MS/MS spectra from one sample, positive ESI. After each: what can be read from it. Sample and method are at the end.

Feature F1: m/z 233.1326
1) 81.0701 / 156 (C6H9+)
2) 91.0543 / 492 (C7H7+)
3) 95.0855 / 156 (C7H11+)
4) 105.0700 / 259 (C8H9+)
5) 117.0700 / 179 (C9H9+)
6) 155.0858 / 100 (C12H11+ loss of C6H6)
7) 191.0863 / 119 (C15H11+ loss of C3H6)
8) 205.1009 / 116 (C16H13+ loss of C2H4)
9) 218.1084 / 143 (C17H14+•)
10) 233.1326 / 1000 (C18H17+ precursor)
Annotation: The ion is C18H17+. (p = 1.00). Retention time: 266 s.

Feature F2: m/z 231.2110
1) 67.0546 / 404 (C5H7+)
2) 79.0544 / 236 (C6H7+)
3) 81.0701 / 329 (C6H9+)
4) 93.0699 / 527 (C7H9+)
5) 95.0856 / 296 (C7H11+)
6) 107.0856 / 319 (C8H11+)
7) 121.1013 / 882
8) 135.1169 / 1000 (C10H15+ loss of C7H12)
9) 149.1324 / 431 (C11H17+ loss of C6H10)
10) 231.2109 / 994 (C17H27+ precursor)
Annotation: The ion is C17H27+. (p = 1.00). Retention time: 246 s.

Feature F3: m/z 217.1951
1) 93.0700 / 130 (C7H9+)
2) 95.0857 / 159 (C7H11+)
3) 109.1013 / 139 (C8H13+)
4) 119.0855 / 187 (C9H11+ loss of C7H14)
5) 121.1013 / 180
6) 133.1012 / 299 (C10H13+ loss of C6H12)
7) 135.1169 / 214 (C10H15+ loss of C6H10)
8) 147.1169 / 258 (C11H15+ loss of C5H10)
9) 161.1328 / 230 (C12H17+ loss of C4H8)
10) 217.1953 / 1000 (C16H25+ precursor)
Annotation: The ion is C16H25+. (p = 1.00). Retention time: 274 s.

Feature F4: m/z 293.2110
1) 81.0701 / 394 (C6H9+)
2) 95.0854 / 411 (C7H11+)
3) 107.0858 / 255 (C8H11+)
4) 121.1012 / 333
5) 133.1011 / 184 (C10H13+)
6) 135.1170 / 265 (C10H15+)
7) 147.1169 / 219 (C11H15+)
8) 151.1116 / 219 (C10H15O+)
9) 275.2011 / 734 (C18H27O2+ loss of H2O)
10) 293.2111 / 1000 (C18H29O3+ precursor)
Annotation: The ion is C18H29O3+. (p = 1.00). Retention time: 267 s.

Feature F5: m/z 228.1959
1) 55.0547 / 233 (C4H7+)
2) 67.0546 / 350 (C5H7+)
3) 81.0701 / 453 (C6H9+)
4) 83.0857 / 507 (C6H11+)
5) 95.0856 / 1000 (C7H11+)
6) 97.1013 / 288 (C7H13+)
7) 109.1012 / 652 (C8H13+)
8) 133.1010 / 223 (C10H13+ loss of C3H13NO2)
9) 175.1483 / 542 (C13H19+ loss of 2 H2O + NH3)
10) 193.1583 / 231 (C13H21O+ loss of H2O + NH3)
Annotation: The ion is C13H26NO2+. (p = 1.00). Retention time: 286 s.

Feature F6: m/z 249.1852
1) 67.0546 / 351 (C5H7+)
2) 81.0701 / 422 (C6H9+)
3) 93.0699 / 526 (C7H9+)
4) 95.0856 / 533 (C7H11+)
5) 107.0856 / 344 (C8H11+)
6) 109.1012 / 261 (C8H13+)
7) 121.1012 / 1000
8) 135.1168 / 714 (C10H15+)
9) 149.1326 / 291 (C11H17+)
10) 249.1849 / 816 (C16H25O2+ precursor)
Annotation: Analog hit: FA 18:3;O | [M+H-H2O]+ | delta -28.0313 | -C2H4. That gives C16H25O2+. The scaffold is a hypothesis. Retention time: 268 s.

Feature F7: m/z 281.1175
1) 107.0492 / 830 (C7H7O+)
2) 133.0648 / 253 (C9H9O+)
3) 145.0649 / 183 (C10H9O+)
4) 159.0805 / 35 (C11H11O+)
5) 161.0598 / 190 (C10H9O2+)
6) 187.0754 / 300 (C12H11O2+ loss of C6H6O)
7) 235.1120 / 35 (C17H15O+ loss of CH2O2)
8) 239.1069 / 75 (C16H15O2+ loss of C2H2O)
9) 263.1068 / 313 (C18H15O2+ loss of H2O)
10) 281.1173 / 1000 (C18H17O3+ precursor)
Annotation: The ion is C18H17O3+. (p = 1.00). Retention time: 197 s.
Structure candidates, most likely first: Enterolactone, O=C1OCC(Cc2cccc(O)c2)C1Cc1cccc(O)c1 as [M+H-H2O]+: 0.24 | O=CC(=Cc1ccc(O)cc1)CC=Cc1ccc(O)cc1 as [M+H]+: 0.09 | other: 0.67

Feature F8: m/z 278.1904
1) 84.0810 / 110 (C5H10N+)
2) 91.0543 / 370 (C7H7+ benzyl/tropylium)
3) 105.0700 / 318 (C8H9+)
4) 117.0699 / 294 (C9H9+)
5) 155.0855 / 87 (C12H11+)
6) 191.0855 / 160 (C15H11+ loss of C5H13N)
7) 205.1014 / 65 (C16H13+ (piece *C=C1c2ccccc2CCc2ccccc21))
8) 218.1092 / 67 (C17H14+•)
9) 233.1327 / 402 (C18H17+ loss of C2H7N)
10) 278.1905 / 1000 (C20H24N+ precursor)
Annotation: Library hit: Amitriptyline; C20H23N; [M+H]+; CN(C)CCC=C1c2ccccc2CCc2ccccc21. Retention time: 266 s.

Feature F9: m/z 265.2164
1) 81.0700 / 538 (C6H9+)
2) 93.0699 / 430 (C7H9+)
3) 95.0856 / 665 (C7H11+)
4) 107.0855 / 547 (C8H11+)
5) 121.1012 / 1000
6) 133.1012 / 673 (C10H13+)
7) 135.1167 / 508 (C10H15+)
8) 147.1169 / 958 (C11H15+)
9) 229.1951 / 604 (C17H25+ loss of 2 H2O)
10) 265.2151 / 699 (C17H29O2+ precursor)
Annotation: The ion is C17H29O2+. (p = 0.99). Retention time: 259 s.

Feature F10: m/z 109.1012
1) 55.0548 / 75 (C4H7+ loss of C4H6)
2) 67.0546 / 1000 (C5H7+ loss of C3H6)
3) 79.0544 / 65 (C6H7+ loss of C2H6)
4) 81.0701 / 280 (C6H9+ loss of C2H4)
5) 87.0041 / 101
6) 109.1012 / 805 (C8H13+ precursor)
Annotation: The ion is C8H13+. (p = 1.00). Retention time: 282 s.

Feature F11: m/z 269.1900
1) 143.0855 / 232 (C11H11+)
2) 181.1009 / 505 (C14H13+ loss of C5H12O)
3) 183.1163 / 328 (C14H15+ loss of C5H10O)
4) 195.1164 / 255 (C15H15+ loss of C4H10O)
5) 223.1484 / 877 (C17H19+ loss of C2H6O)
6) 227.1067 / 260
7) 241.1583 / 662 (C17H21O+ loss of C2H4)
8) 241.1954 / 288 (C18H25+ loss of CO)
9) 251.1435 / 503
10) 269.1898 / 1000 (C19H25O+ precursor)
Annotation: The ion is C19H25O+. (p = 1.00). Retention time: 228 s.

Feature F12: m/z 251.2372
1) 67.0546 / 302 (C5H7+)
2) 69.0702 / 247 (C5H9+)
3) 81.0701 / 1000 (C6H9+)
4) 83.0857 / 241 (C6H11+)
5) 95.0856 / 960 (C7H11+)
6) 97.1012 / 238 (C7H13+)
7) 109.1012 / 393 (C8H13+)
8) 123.1167 / 254 (C9H15+)
9) 137.1324 / 200 (C10H17+)
10) 251.2370 / 687 (C17H31O+ precursor)
Annotation: The ion is C17H31O+. (p = 1.00). Retention time: 250 s.

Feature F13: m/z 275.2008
1) 81.0701 / 136 (C6H9+)
2) 105.0699 / 173 (C8H9+)
3) 119.0853 / 143 (C9H11+)
4) 133.1011 / 197 (C10H13+)
5) 147.1172 / 171 (C11H15+)
6) 159.1171 / 125 (C12H15+)
7) 201.1644 / 131 (C15H21+ loss of C3H6O2)
8) 229.1943 / 254 (C17H25+ loss of CH2O2)
9) 257.1894 / 162 (C18H25O+ loss of H2O)
10) 275.2006 / 1000 (C18H27O2+ precursor)
Annotation: The ion is C18H27O2+. (p = 1.00). Retention time: 208 s.

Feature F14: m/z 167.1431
1) 69.0702 / 495 (C5H9+ loss of C6H10O)
2) 81.0701 / 285 (C6H9+ loss of C5H10O)
3) 83.0857 / 460 (C6H11+ loss of C5H8O)
4) 84.9599 / 267
5) 93.0700 / 331 (C7H9+ loss of C4H10O)
6) 95.0856 / 270 (C7H11+ loss of C4H8O)
7) 107.0855 / 336 (C8H11+ loss of C3H8O)
8) 121.1012 / 239
9) 149.1326 / 825 (C11H17+ loss of H2O)
10) 167.1430 / 1000 (C11H19O+ precursor)
Annotation: The ion is C11H19O+. (p = 1.00). Retention time: 266 s.

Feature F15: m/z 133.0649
1) 79.0544 / 27 (C6H7+ loss of C3H2O)
2) 91.0543 / 73 (C7H7+ loss of C2H2O)
3) 105.0699 / 491 (C8H9+ loss of CO)
4) 133.0648 / 1000 (C9H9O+ precursor)
Annotation: The ion is C9H9O+. (p = 1.00). Retention time: 198 s.

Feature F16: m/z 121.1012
1) 55.0548 / 54 (C4H7+ loss of C5H6)
2) 67.0546 / 217 (C5H7+ loss of C4H6)
3) 79.0545 / 581 (C6H7+ loss of C3H6)
4) 91.0544 / 129 (C7H7+ loss of C2H6)
5) 93.0699 / 1000 (C7H9+ loss of C2H4)
6) 95.0492 / 114
7) 97.0077 / 124
8) 105.0699 / 99 (C8H9+ loss of CH4)
9) 119.0853 / 49
10) 121.1012 / 875
Annotation: The ion is C9H13+. May be an in-source fragment. (p = 1.00). Retention time: 225 s.

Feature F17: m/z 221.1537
1) 81.0700 / 308 (C6H9+)
2) 93.0700 / 598 (C7H9+)
3) 95.0857 / 226 (C7H11+)
4) 119.0855 / 441 (C9H11+)
5) 123.0804 / 280 (C8H11O+ loss of C6H10O)
6) 161.1327 / 258 (C12H17+ loss of C2H4O2)
7) 175.1484 / 393 (C13H19+ loss of CH2O2)
8) 185.1322 / 301 (C14H17+ loss of 2 H2O)
9) 203.1434 / 592 (C14H19O+ loss of H2O)
10) 221.1536 / 1000 (C14H21O2+ precursor)
Annotation: The ion is C14H21O2+. (p = 1.00). Retention time: 234 s.

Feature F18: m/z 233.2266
1) 67.0546 / 483 (C5H7+)
2) 69.0702 / 121 (C5H9+)
3) 81.0701 / 1000 (C6H9+)
4) 93.0700 / 119 (C7H9+)
5) 95.0856 / 885 (C7H11+)
6) 109.1012 / 330 (C8H13+)
7) 121.1012 / 252
8) 123.1169 / 166 (C9H15+)
9) 135.1168 / 171 (C10H15+ loss of C7H14)
10) 233.2265 / 838 (C17H29+ precursor)
Annotation: The ion is C17H29+. (p = 1.00). Retention time: 251 s.

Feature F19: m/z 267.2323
1) 67.0545 / 432 (C5H7+)
2) 81.0699 / 596 (C6H9+)
3) 93.0700 / 348 (C7H9+)
4) 95.0856 / 634 (C7H11+)
5) 107.0855 / 351 (C8H11+)
6) 121.1013 / 636
7) 135.1167 / 1000 (C10H15+)
8) 149.1326 / 579 (C11H17+)
9) 249.2213 / 780 (C17H29O+ loss of H2O)
10) 267.2333 / 547 (C17H31O2+ precursor)
Annotation: The ion is C17H31O2+. (p = 1.00). Retention time: 207 s.

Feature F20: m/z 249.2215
1) 67.0546 / 604 (C5H7+)
2) 81.0701 / 654 (C6H9+)
3) 93.0700 / 433 (C7H9+)
4) 95.0856 / 856 (C7H11+)
5) 109.1012 / 423 (C8H13+)
6) 121.1013 / 623
7) 135.1168 / 1000 (C10H15+)
8) 149.1326 / 615 (C11H17+)
9) 231.2114 / 361 (C17H27+ loss of H2O)
10) 249.2215 / 862 (C17H29O+ precursor)
Annotation: The ion is C17H29O+. (p = 1.00). Retention time: 261 s.

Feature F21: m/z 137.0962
1) 55.0184 / 87 (C3H3O+ loss of C6H10)
2) 67.0546 / 287 (C5H7+ loss of C4H6O)
3) 81.0700 / 140 (C6H9+ loss of C3H4O)
4) 91.0542 / 557 (C7H7+ loss of C2H6O)
5) 93.0699 / 389 (C7H9+ loss of C2H4O)
6) 95.0490 / 74 (C6H7O+ loss of C3H6)
7) 95.0856 / 223 (C7H11+ loss of C2H2O)
8) 109.1012 / 220 (C8H13+ loss of CO)
9) 119.0855 / 396 (C9H11+ loss of H2O)
10) 137.0961 / 1000 (C9H13O+ precursor)
Annotation: The ion is C9H13O+. (p = 0.99). Retention time: 210 s.
Structure candidates for C9H12O [M+H]+, most likely first: 1-(cyclopenten-1-yl)but-3-en-2-one, C=CC(=O)CC1=CCCC1: 0.06 | nonatrienal, CCC=CC=CC=CC=O: 0.05 | other: 0.89

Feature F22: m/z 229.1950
1) 93.0699 / 64 (C7H9+)
2) 95.0855 / 174 (C7H11+)
3) 119.0854 / 68 (C9H11+)
4) 121.1010 / 198
5) 133.1014 / 225 (C10H13+ loss of C7H12)
6) 135.1171 / 113 (C10H15+ loss of C7H10)
7) 145.1015 / 61 (C11H13+ loss of C6H12)
8) 147.1169 / 301 (C11H15+ loss of C6H10)
9) 187.1483 / 65 (C14H19+ loss of C3H6)
10) 229.1952 / 1000 (C17H25+ precursor)
Annotation: The ion is C17H25+. (p = 0.99). Retention time: 273 s.

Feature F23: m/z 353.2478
1) 143.0856 / 202 (C11H11+)
2) 225.1638 / 164 (C17H21+)
3) 235.1482 / 461 (C18H19+)
4) 245.1537 / 171 (C16H21O2+)
5) 253.1588 / 390 (C18H21O+)
6) 271.1693 / 568 (C18H23O2+ loss of C6H10)
7) 297.1851 / 242 (C20H25O2+ loss of C4H8)
8) 317.2267 / 293 (C24H29+ loss of 2 H2O)
9) 335.2372 / 459 (C24H31O+ loss of H2O)
10) 353.2487 / 1000 (C24H33O2+ precursor)
Annotation: The ion is C24H33O2+. (p = 0.99). Retention time: 278 s.

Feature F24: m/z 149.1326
1) 67.0546 / 80 (C5H7+ loss of C6H10)
2) 69.0702 / 105 (C5H9+ loss of C6H8)
3) 79.0544 / 138 (C6H7+ loss of C5H10)
4) 81.0701 / 305 (C6H9+ loss of C5H8)
5) 91.0543 / 49 (C7H7+ loss of C4H10)
6) 93.0700 / 628 (C7H9+ loss of C4H8)
7) 95.0855 / 47 (C7H11+ loss of C4H6)
8) 107.0856 / 477 (C8H11+ loss of C3H6)
9) 121.1012 / 282
10) 149.1326 / 1000 (C11H17+ precursor)
Annotation: The ion is C11H17+. (p = 1.00). Retention time: 267 s.

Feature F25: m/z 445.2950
1) 121.0649 / 144 (C8H9O+)
2) 131.0854 / 147 (C10H11+)
3) 149.0959 / 169 (C10H13O+)
4) 153.0914 / 131 (C9H13O2+)
5) 195.1016 / 1000 (C11H15O3+)
6) 213.1641 / 412 (C16H21+)
7) 251.1794 / 111 (C19H23+)
8) 409.2714 / 162
9) 427.2834 / 188 (C27H39O4+ loss of H2O)
10) 445.3010 / 124
Annotation: The ion is C27H41O5+. (p = 0.99). Retention time: 263 s.

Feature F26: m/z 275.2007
1) 81.0702 / 188 (C6H9+)
2) 91.0542 / 130 (C7H7+)
3) 105.0699 / 123 (C8H9+)
4) 107.0855 / 121 (C8H11+)
5) 119.0857 / 144 (C9H11+)
6) 121.1015 / 180
7) 133.1012 / 151 (C10H13+)
8) 150.0916 / 142
9) 257.1892 / 146 (C18H25O+ loss of H2O)
10) 275.2005 / 1000 (C18H27O2+ precursor)
Annotation: The ion is C18H27O2+. (p = 1.00). Retention time: 262 s.

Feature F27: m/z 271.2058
1) 81.0700 / 119 (C6H9+)
2) 95.0855 / 96 (C7H11+)
3) 145.1008 / 87 (C11H13+)
4) 147.1171 / 85 (C11H15+)
5) 159.1171 / 94 (C12H15+)
6) 171.1170 / 99 (C13H15+)
7) 211.1477 / 109 (C16H19+ loss of C3H8O)
8) 213.1650 / 90
9) 253.1949 / 434 (C19H25+ loss of H2O)
10) 271.2058 / 1000 (C19H27O+ precursor)
Annotation: The ion is C19H27O+. (p = 1.00). Retention time: 240 s.

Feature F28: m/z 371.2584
1) 81.0700 / 127 (C6H9+)
2) 95.0854 / 131 (C7H11+)
3) 157.1013 / 175 (C12H13+)
4) 159.1169 / 178 (C12H15+)
5) 197.1324 / 193 (C15H17+)
6) 211.1483 / 129 (C16H19+)
7) 311.1994 / 189
8) 335.2370 / 304 (C24H31O+ loss of 2 H2O)
9) 353.2480 / 917 (C24H33O2+ loss of H2O)
10) 371.2578 / 1000 (C24H35O3+ precursor)
Annotation: The ion is C24H35O3+. Class: Steroids and steroid derivatives. (p = 1.00). Retention time: 281 s.

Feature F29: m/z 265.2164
1) 67.0546 / 292 (C5H7+)
2) 81.0701 / 576 (C6H9+)
3) 95.0856 / 635 (C7H11+)
4) 107.0855 / 287 (C8H11+)
5) 121.1012 / 484
6) 133.1013 / 337 (C10H13+)
7) 135.1169 / 274 (C10H15+)
8) 147.1168 / 301 (C11H15+)
9) 247.2058 / 413 (C17H27O+ loss of H2O)
10) 265.2161 / 1000 (C17H29O2+ precursor)
Annotation: The ion is C17H29O2+. (p = 0.99). Retention time: 282 s.

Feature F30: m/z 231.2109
1) 67.0545 / 280 (C5H7+)
2) 81.0700 / 202 (C6H9+)
3) 93.0699 / 328 (C7H9+)
4) 95.0856 / 335 (C7H11+)
5) 107.0856 / 241 (C8H11+)
6) 109.1012 / 153 (C8H13+)
7) 121.1014 / 774
8) 135.1168 / 902 (C10H15+ loss of C7H12)
9) 149.1326 / 498 (C11H17+ loss of C6H10)
10) 231.2108 / 1000 (C17H27+ precursor)
Annotation: The ion is C17H27+. (p = 1.00). Retention time: 208 s.

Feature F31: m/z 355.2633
1) 95.0855 / 79 (C7H11+)
2) 105.0699 / 86 (C8H9+)
3) 107.0855 / 101 (C8H11+)
4) 119.0855 / 68 (C9H11+)
5) 133.1012 / 68 (C10H13+)
6) 145.1012 / 84 (C11H13+)
7) 159.1169 / 87 (C12H15+)
8) 199.1481 / 89 (C15H19+)
9) 213.1637 / 104 (C16H21+)
10) 355.2634 / 1000 (C24H35O2+ precursor)
Annotation: The ion is C24H35O2+. Class: Steroids and steroid derivatives. (p = 1.00). Retention time: 283 s.

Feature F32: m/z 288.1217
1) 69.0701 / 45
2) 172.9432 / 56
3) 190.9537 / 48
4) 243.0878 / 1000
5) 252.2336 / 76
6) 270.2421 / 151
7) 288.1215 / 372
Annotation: No confident match or formula. Retention time: 252 s.

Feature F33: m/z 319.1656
1) 124.0757 / 51 (C7H10NO+)
2) 148.0757 / 911 (C9H10NO+)
3) 166.0863 / 1000 (C9H12NO2+)
4) 194.0812 / 573 (C10H12NO3+)
5) 231.1491 / 45 (C14H19N2O+ loss of C3H4O3)
6) 273.1598 / 264 (C16H21N2O2+ loss of CH2O2)
7) 291.1698 / 49 (C16H23N2O3+ loss of CO)
8) 301.1547 / 130 (C17H21N2O3+ loss of H2O)
Annotation: C17H23N2O4+; most likely C17H22N2O4 as [M+H]+. No structure assigned. (p = 0.95). Retention time: 212 s.

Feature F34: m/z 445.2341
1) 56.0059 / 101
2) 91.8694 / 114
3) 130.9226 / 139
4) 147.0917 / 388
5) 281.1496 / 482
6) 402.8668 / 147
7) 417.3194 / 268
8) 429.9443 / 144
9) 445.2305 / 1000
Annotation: Unknown. Retention time: 235 s.

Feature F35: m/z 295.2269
1) 67.0546 / 411 (C5H7+)
2) 69.0703 / 312 (C5H9+)
3) 79.0545 / 312 (C6H7+)
4) 81.0701 / 521 (C6H9+)
5) 93.0700 / 433 (C7H9+)
6) 95.0855 / 603 (C7H11+)
7) 109.1013 / 367 (C8H13+)
8) 137.0962 / 328 (C9H13O+)
9) 277.2163 / 1000 (C18H29O2+ loss of H2O)
10) 295.2268 / 814 (C18H31O3+ precursor)
Annotation: The ion is C18H31O3+. (p = 1.00). Retention time: 264 s.

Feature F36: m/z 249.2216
1) 67.0546 / 427 (C5H7+)
2) 81.0701 / 492 (C6H9+)
3) 93.0699 / 292 (C7H9+)
4) 95.0855 / 573 (C7H11+)
5) 107.0856 / 284 (C8H11+)
6) 109.1012 / 376 (C8H13+)
7) 121.1012 / 527
8) 135.1168 / 1000 (C10H15+)
9) 149.1326 / 546 (C11H17+)
10) 249.2213 / 996 (C17H29O+ precursor)
Annotation: The ion is C17H29O+. (p = 1.00). Retention time: 198 s.

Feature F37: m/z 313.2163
1) 81.0701 / 81 (C6H9+)
2) 85.0649 / 306 (C5H9O+)
3) 105.0696 / 91 (C8H9+)
4) 121.1013 / 110
5) 147.1168 / 131 (C11H15+)
6) 157.1015 / 77 (C12H13+)
7) 175.1119 / 405 (C12H15O+)
8) 231.1378 / 66 (C15H19O2+ loss of C6H10)
9) 295.2060 / 195 (C21H27O+ loss of H2O)
10) 313.2162 / 1000 (C21H29O2+ precursor)
Annotation: The ion is C21H29O2+. Class: Steroids and steroid derivatives. (p = 1.00). Retention time: 215 s.

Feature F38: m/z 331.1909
1) 81.0700 / 149 (C6H9+)
2) 84.9599 / 247
3) 95.0856 / 171 (C7H11+)
4) 121.1013 / 95
5) 133.1016 / 89 (C10H13+)
6) 211.1482 / 102 (C16H19+)
7) 239.1793 / 182 (C18H23+ loss of C2H4O4)
8) 267.1743 / 166 (C19H23O+ loss of CH2O2 + H2O)
9) 285.1855 / 406 (C19H25O2+ loss of CH2O2)
10) 331.1911 / 1000 (C20H27O4+ precursor)
Annotation: The ion is C20H27O4+. (p = 0.99). Retention time: 222 s.
Structure candidates for C20H26O4 [M+H]+, most likely first: C=C1CC23CC1CCC2C12CCCC(C)(C(=O)OC1)C2C3(O)C=O: 0.07 | C=C1CC23CC1CCC2C12CCCC(C)(C(=O)OC1)C2C(O)C3=O: 0.04 | other: 0.89

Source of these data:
Source given for the study: environmental samples
Acquired on: Q Exactive
Study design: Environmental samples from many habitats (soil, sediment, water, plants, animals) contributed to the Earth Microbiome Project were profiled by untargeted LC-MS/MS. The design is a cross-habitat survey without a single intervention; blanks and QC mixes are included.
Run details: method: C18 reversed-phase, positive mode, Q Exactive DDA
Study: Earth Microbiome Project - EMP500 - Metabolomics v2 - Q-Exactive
